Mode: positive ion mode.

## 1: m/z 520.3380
86.0964;6 [C5H12N+] 104.1071;16 [C5H14NO+] 125.0024;5 176.9908;9 184.0727;100 195.0028;61 238.0457;20 445.2678;13 446.2767;7 488.3145;6 [C25H47NO6P+ (CH4O lost)] 506.3711;5 517.3679;40 518.3749;18
Result: LPC 18:2, C26H50NO7P, [M+H]+; lysophosphatidylcholine by its class-specific fragments. Double-bond position and branching are not determined. It comes off at 462 s.

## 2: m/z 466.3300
155.0090;7 184.0724;4 294.3166;100 [C20H40N+ (C3H9O6P lost)] 295.3198;17 296.3249;3 312.3250;18 [C20H42NO+ (C3H7O5P lost)] 313.3279;5 392.2917;5 [C20H43NO4P+ (C3H6O2 lost)] 393.2964;4 448.3214;4 466.3282;10 [precursor]
Result: Ion C23H49NO6P+, likely [M+H]+ of C23H48NO6P; structure open. It comes off at 470 s.
Possible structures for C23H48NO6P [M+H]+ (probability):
CCCCCCCCC=CCCCCCCCCNCCOP(=O)(O)OCC(O)CO (in silico) (0.09)
other (0.91)

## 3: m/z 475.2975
184.0767;5 251.0464;96 [C12H12O4P+] 252.0482;22 307.1093;92 [C16H20O4P+ (C12H24 lost)] 308.1109;19 363.1716;100 [C20H28O4P+ (C8H16 lost)] 364.1768;16 419.2355;9 [C24H36O4P+ (C4H8 lost)]
Result: Ion C28H44O4P+, likely [M+H]+ of C28H43O4P; structure open. It comes off at 490 s.
Possible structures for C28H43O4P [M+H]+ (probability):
bis(2,4-ditert-butylphenyl) hydrogen phosphate, CC(C)(C)c1ccc(OP(=O)(O)Oc2ccc(C(C)(C)C)cc2C(C)(C)C)c(C(C)(C)C)c1 (0.30)
bis(2,6-ditert-butylphenyl) hydrogen phosphate, CC(C)(C)c1cccc(C(C)(C)C)c1OP(=O)(O)Oc1c(C(C)(C)C)cccc1C(C)(C)C (0.07)
CC(C)(C)CC(C)(C)c1ccc(OP(=O)(O)Oc2ccc(C(C)(C)CC(C)(C)C)cc2)cc1 (0.04)
bis(3,5-ditert-butylphenyl) hydrogen phosphate, CC(C)(C)c1cc(OP(=O)(O)Oc2cc(C(C)(C)C)cc(C(C)(C)C)c2)cc(C(C)(C)C)c1 (0.03)
other (0.56)

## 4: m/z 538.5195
236.2357;8 252.2676;11 [C17H34N+] 256.2630;3 264.2691;100 [C18H34N+] 265.2733;26 282.2798;21 [C18H36NO+] 520.5098;4
Result: Lipid: Cer 18:1;O2/16:0 (C34H67NO3, [M+H]+). It comes off at 681 s.

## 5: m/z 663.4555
226.9514;5 383.1390;5 [C22H24O4P+] 439.2050;30 [C26H32O4P+] 440.2076;11 495.2664;100 [C30H40O4P+ (C12H24 lost)] 496.2697;37 497.2684;6 551.3293;76 [C34H48O4P+ (C8H16 lost)] 552.3331;35 553.3359;5 607.3915;44 [C38H56O4P+ (C4H8 lost)] 608.3964;21 609.3980;4 663.4541;21 [precursor]
Result: Neutral formula C42H63O4P ([M+H]+); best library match Tris(2,4-di-tert-butylphenyl)phosphate, SMILES CC(C)(C)c1ccc(OP(=O)(Oc2ccc(C(C)(C)C)cc2C(C)(C)C)Oc2ccc(C(C)(C)C)cc2C(C)(C)C)c(C(C)(C)C)c1. It comes off at 704 s.

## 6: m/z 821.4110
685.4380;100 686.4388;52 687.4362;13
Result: No confident match or formula. It comes off at 704 s.

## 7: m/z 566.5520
158.9639;6 226.9515;9 252.2697;12 [C17H34N+] 264.2686;100 [C18H34N+] 265.2724;19 282.2795;20 [C18H36NO+] 548.5370;3
Result: Head-group and chain ions give ceramide: Cer 18:1;O2/18:0, C36H71NO3, [M+H]+. It comes off at 724 s.

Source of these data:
Source given for the study: food metagenome
Instrument: maXis
Study design: Food and beverage samples (tea, coffee, tomato, meat, milk and yogurt) were profiled by untargeted LC-MS/MS as part of a FoodOmics class project. The design is mainly a survey of food types, with some time-course tomato samples.
This injection: method: C18 reversed-phase UHPLC, maXis Impact, positive mode; extract: ethanol; material: beef
Title: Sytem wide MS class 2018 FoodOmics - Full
